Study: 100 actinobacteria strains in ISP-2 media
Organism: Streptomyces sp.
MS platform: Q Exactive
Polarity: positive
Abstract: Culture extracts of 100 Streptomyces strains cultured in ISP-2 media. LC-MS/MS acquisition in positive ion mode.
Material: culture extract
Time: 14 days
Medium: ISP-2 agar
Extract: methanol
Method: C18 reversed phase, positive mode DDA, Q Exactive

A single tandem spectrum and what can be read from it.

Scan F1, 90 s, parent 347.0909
270.0433 100 C11H12NO5S+
312.0538 81 C13H14NO6S+
130.0500 71 C5H8NO3+
180.9955 50 C8H5O3S+
162.0221 41 C5H8NO3S+
288.0538 41 C11H14NO6S+
225.0218 35 C10H9O4S+
207.0112 33 C10H7O3S+
199.0061 26 C8H7O4S+
330.0644 22 C13H16NO7S+
253.0166 19 C11H9O5S+
294.0433 14 C13H12NO5S+
224.0377 9 C10H10NO3S+
271.0272 8 C11H11O6S+
218.1025 7 C9H16NO5+
313.0572 7
284.0595 7 C12H14NO5S+
266.0484 6 C12H12NO4S+
295.0274 5
271.0468 5
242.0484 5 C10H12NO4S+
179.0163 5 C9H7O2S+
247.1287 4 C10H19N2O5+
283.1137 3
329.1130 3
289.0573 3
226.0252 3
252.0326 3
What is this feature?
C13H19N2O7S+; most likely C13H15NO7S as [M+NH4]+. No structure assigned. Likely class: Carboxylic acids and derivatives. Estimated probability 0.99.
Ranked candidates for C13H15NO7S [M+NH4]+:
CC(=O)NC(CSc1c(CC(=O)O)ccc(O)c1O)C(=O)O (in silico): 0.07
CC(=O)NC(CSc1cc(CC(=O)O)cc(O)c1O)C(=O)O (in silico): 0.06
none of these: 0.87
